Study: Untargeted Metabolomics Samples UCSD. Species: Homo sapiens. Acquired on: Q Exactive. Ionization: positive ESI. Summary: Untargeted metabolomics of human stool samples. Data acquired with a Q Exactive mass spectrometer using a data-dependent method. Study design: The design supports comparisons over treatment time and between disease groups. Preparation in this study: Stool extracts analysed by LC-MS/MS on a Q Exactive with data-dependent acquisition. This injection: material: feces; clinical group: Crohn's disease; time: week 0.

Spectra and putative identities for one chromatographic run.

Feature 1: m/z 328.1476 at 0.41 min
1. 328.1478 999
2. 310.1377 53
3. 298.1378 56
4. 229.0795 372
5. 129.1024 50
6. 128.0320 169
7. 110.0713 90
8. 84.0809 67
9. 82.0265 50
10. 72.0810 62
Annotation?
C12H23N3NaO6+; most likely C12H23N3O6 as [M+Na]+. No structure assigned. Confidence 0.97.
Peak formulas, by exact mass: 72.0810 = C4H10N+ | 82.0265 = C2H5NNaO+ | 84.0809 = C5H10N+ | 110.0713 = C5H8N3+ | 128.0320 = C3H7NNaO3+ | 129.1024 = C6H13N2O+ | 229.0795 = C7H14N2NaO5+ (loss of C5H9NO) | 298.1378 = C11H21N3NaO5+ (loss of CH2O) | 310.1377 = C12H21N3NaO5+ (loss of H2O) | 328.1478 = C12H23N3NaO6+ precursor
Structure candidates for C12H23N3O6 [M+Na]+, most likely first: Ser-Thr-Val, CC(C)C(NC(=O)C(NC(=O)C(N)CO)C(C)O)C(=O)O: 0.15 | other: 0.85

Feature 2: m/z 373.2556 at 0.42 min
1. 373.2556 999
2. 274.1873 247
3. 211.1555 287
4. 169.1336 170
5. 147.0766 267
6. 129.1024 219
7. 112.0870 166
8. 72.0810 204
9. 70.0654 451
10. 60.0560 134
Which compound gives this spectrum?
C16H33N6O4+; most likely C16H32N6O4 as [M+H]+. No structure assigned. Confidence 0.90.
Peak formulas, by exact mass: 70.0654 = C4H8N+ | 72.0810 = C4H10N+ | 112.0870 = C5H10N3+ | 129.1024 = C6H13N2O+ | 147.0766 = C5H11N2O3+ | 169.1336 = C9H17N2O+ | 211.1555 = C10H19N4O+ | 274.1873 = C11H24N5O3+ (loss of C5H9NO) | 373.2556 = C16H33N6O4+ precursor
Structure candidates for C16H32N6O4 [M+H]+, most likely first: Arg-Val-Val, CC(C)C(NC(=O)C(NC(=O)C(N)CCCN=C(N)N)C(C)C)C(=O)O: 0.50 | other: 0.50

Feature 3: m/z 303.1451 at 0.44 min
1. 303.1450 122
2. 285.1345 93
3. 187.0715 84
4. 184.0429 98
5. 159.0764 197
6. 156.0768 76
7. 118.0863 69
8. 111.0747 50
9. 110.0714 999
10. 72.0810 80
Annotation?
C15H19N4O3+; most likely C15H18N4O3 as [M+H]+. No structure assigned. Class: Carboxylic acids and derivatives. Confidence 0.98.
Peak formulas, by exact mass: 72.0810 = C4H10N+ | 110.0714 = C5H8N3+ | 118.0863 = C5H12NO2+ | 156.0768 = C6H10N3O2+ | 159.0764 = C6H11N2O3+ | 285.1345 = C15H17N4O2+ (loss of H2O) | 303.1450 = C15H19N4O3+ precursor
Structure candidates for C15H18N4O3 [M+H]+, most likely first: Histidinyl-Phenylalanine, NC(Cc1cnc[nH]1)C(=O)NC(Cc1ccccc1)C(=O)O: 0.47 | other: 0.53

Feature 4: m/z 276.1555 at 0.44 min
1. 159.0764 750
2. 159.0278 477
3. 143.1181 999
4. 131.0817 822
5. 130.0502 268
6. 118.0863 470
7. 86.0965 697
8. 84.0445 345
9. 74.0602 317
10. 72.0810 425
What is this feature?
C11H22N3O5+; most likely C11H21N3O5 as [M+H]+. No structure assigned. Class: Polypeptides. Confidence 0.94.
Peak formulas, by exact mass: 72.0810 = C4H10N+ | 74.0602 = C3H8NO+ | 84.0445 = C4H6NO+ | 86.0965 = C5H12N+ | 118.0863 = C5H12NO2+ | 130.0502 = C5H8NO3+ | 131.0817 = C5H11N2O2+ | 143.1181 = C7H15N2O+ | 159.0278 = C4H5N3O4+• | 159.0764 = C6H11N2O3+
Structure candidates for C11H21N3O5 [M+H]+, most likely first: Gly-Leu-Ser, CC(C)CC(NC(=O)CN)C(=O)NC(CO)C(=O)O: 0.15 | other: 0.85

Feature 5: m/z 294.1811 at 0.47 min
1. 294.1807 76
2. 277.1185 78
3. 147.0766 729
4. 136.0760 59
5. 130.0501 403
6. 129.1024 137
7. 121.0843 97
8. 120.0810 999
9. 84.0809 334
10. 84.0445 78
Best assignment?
Ion formula C15H24N3O3+; adduct and structure open. Class: Carboxylic acids and derivatives. Confidence 1.00.
Peak formulas, by exact mass: 84.0445 = C4H6NO+ | 84.0809 = C5H10N+ | 120.0810 = C8H10N+ | 129.1024 = C6H13N2O+ | 130.0501 = C5H8NO3+ | 136.0760 = C8H10NO+ | 147.0766 = C5H11N2O3+ | 294.1807 = C15H24N3O3+ precursor

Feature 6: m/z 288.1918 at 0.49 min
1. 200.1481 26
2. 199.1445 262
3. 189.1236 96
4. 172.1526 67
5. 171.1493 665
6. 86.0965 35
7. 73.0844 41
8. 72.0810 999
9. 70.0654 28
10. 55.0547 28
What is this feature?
C13H26N3O4+; most likely C13H25N3O4 as [M+H]+. No structure assigned. Class: Polypeptides. Confidence 0.99.
Peak formulas, by exact mass: 72.0810 = C4H10N+ | 171.1493 = C9H19N2O+ | 189.1236 = C8H17N2O3+ (loss of C5H9NO) | 199.1445 = C10H19N2O2+ (loss of C3H7NO2)
Structure candidates for C13H25N3O4 [M+H]+, most likely first: Val-Val-Ala, CC(NC(=O)C(NC(=O)C(N)C(C)C)C(C)C)C(=O)O: 0.27 | Val-Ala-Val, CC(NC(=O)C(N)C(C)C)C(=O)NC(C(=O)O)C(C)C: 0.07 | other: 0.66

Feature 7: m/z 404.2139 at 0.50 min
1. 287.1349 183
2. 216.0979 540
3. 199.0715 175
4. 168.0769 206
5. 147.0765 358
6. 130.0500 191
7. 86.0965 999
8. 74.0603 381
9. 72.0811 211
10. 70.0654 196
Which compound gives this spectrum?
C16H30N5O7+; most likely C16H29N5O7 as [M+H]+. No structure assigned. Class: Polypeptides. Confidence 0.95.
Peak formulas, by exact mass: 70.0654 = C4H8N+ | 72.0811 = C4H10N+ | 74.0603 = C3H8NO+ | 86.0965 = C5H12N+ | 130.0500 = C5H8NO3+ | 147.0765 = C5H11N2O3+ | 168.0769 = C7H10N3O2+ | 199.0715 = C8H11N2O4+ | 216.0979 = C8H14N3O4+ | 287.1349 = C11H19N4O5+

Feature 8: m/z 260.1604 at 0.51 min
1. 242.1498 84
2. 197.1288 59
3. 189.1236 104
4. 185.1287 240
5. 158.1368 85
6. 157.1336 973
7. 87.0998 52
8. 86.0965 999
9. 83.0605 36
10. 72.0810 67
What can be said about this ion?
C11H22N3O4+; most likely C11H21N3O4 as [M+H]+. No structure assigned. Confidence 0.94.
Peak formulas, by exact mass: 72.0810 = C4H10N+ | 86.0965 = C5H12N+ | 157.1336 = C8H17N2O+ | 185.1287 = C9H17N2O2+ (loss of C2H5NO2) | 189.1236 = C8H17N2O3+ (loss of C3H5NO) | 197.1288 = C10H17N2O2+ (loss of CH5NO2) | 242.1498 = C11H20N3O3+ (loss of H2O)

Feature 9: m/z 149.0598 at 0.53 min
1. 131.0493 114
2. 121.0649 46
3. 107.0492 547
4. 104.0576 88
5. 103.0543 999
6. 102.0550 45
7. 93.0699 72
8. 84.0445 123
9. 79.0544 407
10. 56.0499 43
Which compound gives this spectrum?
C9H9O2+; most likely C9H8O2 as [M+H]+. No structure assigned. Confidence 0.99.
Peak formulas, by exact mass: 79.0544 = C6H7+ (loss of C3H2O2) | 93.0699 = C7H9+ (loss of C2O2) | 103.0543 = C8H7+ (loss of CH2O2) | 107.0492 = C7H7O+ (loss of C2H2O) | 121.0649 = C8H9O+ (loss of CO) | 131.0493 = C9H7O+ (loss of H2O)

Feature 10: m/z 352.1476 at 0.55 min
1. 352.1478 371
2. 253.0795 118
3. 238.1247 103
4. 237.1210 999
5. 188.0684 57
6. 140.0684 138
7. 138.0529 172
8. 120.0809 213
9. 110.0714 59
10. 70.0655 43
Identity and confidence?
C14H23N3NaO6+; most likely C14H23N3O6 as [M+Na]+. No structure assigned. Confidence 0.98.
Peak formulas, by exact mass: 70.0655 = C4H8N+ | 110.0714 = C5H8N3+ | 120.0809 = C8H10N+ | 138.0529 = C5H9NNaO2+ | 140.0684 = C5H11NNaO2+ | 188.0684 = C9H11NNaO2+ | 237.1210 = C10H18N2NaO3+ | 253.0795 = C9H14N2NaO5+ (loss of C5H9NO) | 352.1478 = C14H23N3NaO6+ precursor
Structure candidates for C14H23N3O6 [M+Na]+, most likely first: Asp-Pro-Val, CC(C)C(NC(=O)C1CCCN1C(=O)C(N)CC(=O)O)C(=O)O: 0.20 | other: 0.80

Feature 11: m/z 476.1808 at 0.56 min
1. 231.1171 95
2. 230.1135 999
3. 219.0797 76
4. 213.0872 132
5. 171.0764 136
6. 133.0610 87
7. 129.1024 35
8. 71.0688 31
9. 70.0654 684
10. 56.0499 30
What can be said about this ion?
Ion formula C18H30N5O8S+; adduct and structure open. Class: Carboxylic acids and derivatives. Confidence 0.99.
Peak formulas, by exact mass: 70.0654 = C4H8N+ | 133.0610 = C4H9N2O3+ | 171.0764 = C7H11N2O3+ | 213.0872 = C9H13N2O4+ | 230.1135 = C9H16N3O4+

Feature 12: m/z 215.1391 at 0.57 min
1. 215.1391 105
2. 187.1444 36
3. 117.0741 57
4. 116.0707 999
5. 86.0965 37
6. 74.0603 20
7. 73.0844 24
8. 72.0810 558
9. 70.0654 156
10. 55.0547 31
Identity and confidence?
Valylproline, C10H18N2O3, [M+H]+, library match (level 2). SMILES CC(C)C(N)C(=O)N1CCCC1C(=O)O. Class: Organic acids and derivatives / Carboxylic acids and derivatives.
Peak formulas, by exact mass: 55.0547 = C4H7+ | 70.0654 = C4H8N+ pyrrolinium (proline/pyrrolidine immonium) | 72.0810 = C4H10N+ valine immonium | 74.0603 = C3H8NO+ | 86.0965 = C5H12N+ | 116.0707 = C5H10NO2+ (loss of C5H9NO) | 215.1391 = C10H19N2O3+ precursor
